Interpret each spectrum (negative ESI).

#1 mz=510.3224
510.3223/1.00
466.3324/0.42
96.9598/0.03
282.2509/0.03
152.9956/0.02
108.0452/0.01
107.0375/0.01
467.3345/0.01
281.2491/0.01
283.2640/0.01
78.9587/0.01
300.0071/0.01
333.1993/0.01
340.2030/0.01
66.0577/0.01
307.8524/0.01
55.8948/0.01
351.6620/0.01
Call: C31H44NO5-; most likely C31H45NO5 as [M-H]-. No structure assigned. Likely class: Steroids and steroid derivatives. Retention 10.1 min. CE 35.
Chance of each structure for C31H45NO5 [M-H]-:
  CC(CCC(=O)O)C1CCC2C3CCC4CC(Nc5c(O)cccc5C(=O)O)CCC4(C)C3CCC12C, p=25%
  CC(CCC(=O)Nc1ccc(O)c(C(=O)O)c1)C1CCC2C3CCC4CC(O)CCC4(C)C3CCC12C (in silico), p=10%
  CC(CCC(=O)O)C1CCC2C3CCC4CC(Nc5cc(C(=O)O)ccc5O)CCC4(C)C3CCC12C, p=7%
  other, p=58%

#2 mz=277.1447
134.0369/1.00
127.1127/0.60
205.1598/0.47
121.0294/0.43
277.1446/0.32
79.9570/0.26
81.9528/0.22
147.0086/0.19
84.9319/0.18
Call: Assigned ions: 205.1598 C14H21O-, 127.1127 C8H15O-. C16H21O4-; most likely C16H22O4 as [M-H]-. No structure assigned. Retention 10.2 min. CE 35.
Chance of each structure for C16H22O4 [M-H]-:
  Octyl hydrogen phthalate, CCCCCCCCOC(=O)c1ccccc1C(=O)O, p=21%
  MEHP, CCCCC(CC)COC(=O)c1ccccc1C(=O)O, p=16%
  other, p=63%

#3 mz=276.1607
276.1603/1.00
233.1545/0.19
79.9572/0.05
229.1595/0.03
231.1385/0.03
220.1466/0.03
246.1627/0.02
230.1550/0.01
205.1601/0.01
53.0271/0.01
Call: Fragment formulas: 233.1545 C15H21O2-, 231.1385 C15H19O2-, 230.1550 C15H20NO-, 205.1601 C14H21O-. The ion is C16H22NO3-. Retention 10.5 min. CE 35.

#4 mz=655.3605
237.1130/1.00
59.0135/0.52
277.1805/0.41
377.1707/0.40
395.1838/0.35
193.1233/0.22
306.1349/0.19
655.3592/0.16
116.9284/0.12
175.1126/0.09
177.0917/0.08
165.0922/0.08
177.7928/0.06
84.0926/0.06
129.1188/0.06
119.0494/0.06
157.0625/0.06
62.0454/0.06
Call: Main product ions: 237.1130 C13H17O4-, 59.0135 C2H3O2-. The ion is C36H51N2O9-. Retention 10.6 min. CE 35.

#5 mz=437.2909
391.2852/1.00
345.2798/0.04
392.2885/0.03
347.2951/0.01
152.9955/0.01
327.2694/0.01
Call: The ion is C25H41O6-. Retention 10.6 min. CE 35.

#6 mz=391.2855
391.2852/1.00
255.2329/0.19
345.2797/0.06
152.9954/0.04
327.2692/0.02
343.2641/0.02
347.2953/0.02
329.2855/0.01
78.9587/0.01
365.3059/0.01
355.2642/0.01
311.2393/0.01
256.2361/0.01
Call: Fragment formulas: 345.2797 C23H37O2-, 327.2692 C23H35O-, 255.2329 C16H31O2-. The ion is C24H39O4-. Retention 10.7 min. CE 35.

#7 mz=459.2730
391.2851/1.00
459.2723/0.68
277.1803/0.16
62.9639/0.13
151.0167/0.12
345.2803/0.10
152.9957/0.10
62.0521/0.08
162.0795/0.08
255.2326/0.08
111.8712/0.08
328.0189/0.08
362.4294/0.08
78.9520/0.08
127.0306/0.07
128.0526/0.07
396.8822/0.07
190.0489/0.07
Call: The ion is C25H40NaO6-. Another ion of the same compound would help confirm this. Retention 10.7 min. CE 35.

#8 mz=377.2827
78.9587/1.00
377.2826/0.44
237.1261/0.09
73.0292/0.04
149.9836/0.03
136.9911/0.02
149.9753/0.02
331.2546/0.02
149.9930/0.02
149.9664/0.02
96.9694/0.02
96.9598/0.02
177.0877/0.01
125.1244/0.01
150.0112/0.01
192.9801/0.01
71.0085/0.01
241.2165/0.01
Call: Fragment formulas: 237.1261 C10H22O4P-, 78.9587 O3P-. The ion is C20H42O4P-. Retention 10.8 min. CE 35.
Chance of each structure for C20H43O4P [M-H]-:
  didecyl hydrogen phosphate, CCCCCCCCCCOP(=O)(O)OCCCCCCCCCC, p=6%
  icosyl dihydrogen phosphate, CCCCCCCCCCCCCCCCCCCCOP(=O)(O)O, p=6%
  2-octyldodecyl dihydrogen phosphate, CCCCCCCCCCC(CCCCCCCC)COP(=O)(O)O, p=4%
  [6-ethyl-4-(2-ethylhexyl)decyl] dihydrogen phosphate, CCCCC(CC)CC(CCCOP(=O)(O)O)CC(CC)CCCC, p=3%
  other, p=81%

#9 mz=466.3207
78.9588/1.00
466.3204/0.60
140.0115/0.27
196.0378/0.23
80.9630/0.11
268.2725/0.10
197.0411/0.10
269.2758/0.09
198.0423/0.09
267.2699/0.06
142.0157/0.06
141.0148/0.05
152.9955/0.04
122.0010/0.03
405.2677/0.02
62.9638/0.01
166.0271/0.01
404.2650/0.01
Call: Not annotated. Retention 10.8 min. CE 35.

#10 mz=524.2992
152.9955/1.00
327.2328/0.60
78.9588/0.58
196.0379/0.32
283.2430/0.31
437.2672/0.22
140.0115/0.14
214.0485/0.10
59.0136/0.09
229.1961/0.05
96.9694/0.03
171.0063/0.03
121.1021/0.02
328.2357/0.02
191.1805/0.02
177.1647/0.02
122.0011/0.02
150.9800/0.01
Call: Fragments: 437.2672 C21H42O7P-, 327.2328 C22H31O2-, 283.2430 C21H31-, 196.0379 C5H11NO5P-, 152.9955 C3H6O5P-, 78.9588 O3P-. The ion is C24H47NO9P-. Likely class: Glycerophospholipids. Retention 10.9 min. CE 35.

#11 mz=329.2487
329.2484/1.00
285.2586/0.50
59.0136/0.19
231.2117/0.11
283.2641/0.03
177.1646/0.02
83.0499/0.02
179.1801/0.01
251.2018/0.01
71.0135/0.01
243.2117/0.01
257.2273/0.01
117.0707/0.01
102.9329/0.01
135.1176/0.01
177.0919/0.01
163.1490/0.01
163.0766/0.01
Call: Peaks explained: 285.2586 C21H33-, 231.2117 C17H27-, 177.1646 C13H21-, 59.0136 C2H3O2-. The ion is C22H33O2-. Retention 10.9 min. CE 35.

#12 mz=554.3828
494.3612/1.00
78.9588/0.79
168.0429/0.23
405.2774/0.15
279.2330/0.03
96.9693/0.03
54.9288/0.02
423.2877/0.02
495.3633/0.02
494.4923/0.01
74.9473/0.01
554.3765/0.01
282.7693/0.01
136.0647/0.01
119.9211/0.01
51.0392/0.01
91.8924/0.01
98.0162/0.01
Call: Peaks explained: 494.3612 C25H53NO6P-, 168.0429 C4H11NO4P-, 78.9588 O3P-. The ion is C27H57NO8P-. Likely class: Glycerophospholipids. Retention 11.0 min. CE 35.

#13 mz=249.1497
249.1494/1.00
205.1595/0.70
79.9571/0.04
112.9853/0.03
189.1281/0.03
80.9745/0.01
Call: C15H21O3-; most likely C15H22O3 as [M-H]-. No structure assigned. Retention 11.0 min. CE 35.
Chance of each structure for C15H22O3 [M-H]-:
  3,5-Di-Tert-Butyl-4-Hydroxybenzoic Acid, CC(C)(C)c1cc(C(=O)O)cc(C(C)(C)C)c1O, p=24%
  3,5-ditert-butyl-2-hydroxybenzoic acid, CC(C)(C)c1cc(C(=O)O)c(O)c(C(C)(C)C)c1, p=6%
  other, p=70%

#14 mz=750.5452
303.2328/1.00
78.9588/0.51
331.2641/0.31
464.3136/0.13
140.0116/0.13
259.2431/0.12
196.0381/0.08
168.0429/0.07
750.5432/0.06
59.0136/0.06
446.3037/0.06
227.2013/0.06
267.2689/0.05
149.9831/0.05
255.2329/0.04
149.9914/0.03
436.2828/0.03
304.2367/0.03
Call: C43H77NO7P-; most likely C43H78NO7P as [M-H]-. No structure assigned. Likely class: Glycerophospholipids. Retention 11.3 min. CE 35.

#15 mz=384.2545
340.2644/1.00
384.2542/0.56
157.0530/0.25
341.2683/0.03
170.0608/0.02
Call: C24H34NO3-; most likely C24H35NO3 as [M-H]-. No structure assigned. Retention 11.3 min. CE 35.

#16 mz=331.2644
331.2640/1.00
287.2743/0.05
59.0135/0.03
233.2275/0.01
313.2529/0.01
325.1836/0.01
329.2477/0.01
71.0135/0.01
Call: Main product ions: 287.2743 C21H35-, 233.2275 C17H29-, 59.0135 C2H3O2-. The ion is C22H35O2-. Retention 11.4 min. CE 35.

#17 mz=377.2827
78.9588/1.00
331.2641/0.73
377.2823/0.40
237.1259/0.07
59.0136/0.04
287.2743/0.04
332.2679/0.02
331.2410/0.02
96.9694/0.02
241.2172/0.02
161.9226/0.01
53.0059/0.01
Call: Fragment formulas: 237.1259 C10H22O4P-, 78.9588 O3P-. C20H42O4P-; most likely C20H43O4P as [M-H]-. No structure assigned. Retention 11.4 min. CE 35.
Chance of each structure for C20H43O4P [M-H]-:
  didecyl hydrogen phosphate, CCCCCCCCCCOP(=O)(O)OCCCCCCCCCC, p=22%
  bis(3,7-dimethyloctyl) hydrogen phosphate, CC(C)CCCC(C)CCOP(=O)(O)OCCC(C)CCCC(C)C, p=8%
  bis(8-methylnonyl) hydrogen phosphate, CC(C)CCCCCCCOP(=O)(O)OCCCCCCCC(C)C, p=3%
  didecan-5-yl hydrogen phosphate, CCCCCC(CCCC)OP(=O)(O)OC(CCCC)CCCCC, p=3%
  other, p=64%

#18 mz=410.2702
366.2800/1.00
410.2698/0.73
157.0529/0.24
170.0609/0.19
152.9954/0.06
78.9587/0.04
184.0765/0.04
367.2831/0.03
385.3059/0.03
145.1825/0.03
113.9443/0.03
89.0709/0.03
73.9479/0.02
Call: Assigned ions: 366.2800 C25H36NO-, 170.0609 C11H8NO-. C26H36NO3-; most likely C26H37NO3 as [M-H]-. No structure assigned. Retention 11.7 min. CE 35.

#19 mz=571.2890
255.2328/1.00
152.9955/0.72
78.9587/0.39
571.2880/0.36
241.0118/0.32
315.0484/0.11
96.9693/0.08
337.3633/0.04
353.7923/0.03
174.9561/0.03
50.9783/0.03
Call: Assigned ions: 255.2328 C16H31O2-, 152.9955 C3H6O5P-. [M-H]- of LPI 16:0, C25H49O12P (rule-based lipid annotation). Retention 11.7 min. CE 35.

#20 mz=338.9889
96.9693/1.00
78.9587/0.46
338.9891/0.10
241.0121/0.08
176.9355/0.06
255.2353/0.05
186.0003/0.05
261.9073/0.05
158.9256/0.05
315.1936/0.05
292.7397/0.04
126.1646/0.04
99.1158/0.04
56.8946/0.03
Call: Neutral losses: H3O4P (phosphoric acid) to 241.0121. Characteristic ions: 96.9693 dihydrogen phosphate, 78.9587 metaphosphate. [M-H]- of Fosfructose (C6H14O12P2); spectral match. O=P(O)(O)OCC1OC(O)(COP(=O)(O)O)C(O)C1O The isomer Fructose 1,6-biphosphate (O=C(C(O)COP(=O)(O)O)C(O)C(O)COP(=O)(O)O) fits about as well. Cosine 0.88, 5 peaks. Retention 13.6 min. CE 35.

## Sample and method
Sample origin: Homo sapiens
MS platform: Thermo Fusion Tribrid Orbitrap
Study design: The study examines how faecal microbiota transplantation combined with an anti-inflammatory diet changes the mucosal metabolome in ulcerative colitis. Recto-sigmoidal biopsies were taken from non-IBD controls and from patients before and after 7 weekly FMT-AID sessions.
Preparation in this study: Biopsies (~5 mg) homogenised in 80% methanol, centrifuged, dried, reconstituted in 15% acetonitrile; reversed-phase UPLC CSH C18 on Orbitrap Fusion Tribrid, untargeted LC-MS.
Sample metadata: material: colon biopsy; treatment: after FMT-AID; clinical group: ulcerative colitis; factor: Post-FMT
Data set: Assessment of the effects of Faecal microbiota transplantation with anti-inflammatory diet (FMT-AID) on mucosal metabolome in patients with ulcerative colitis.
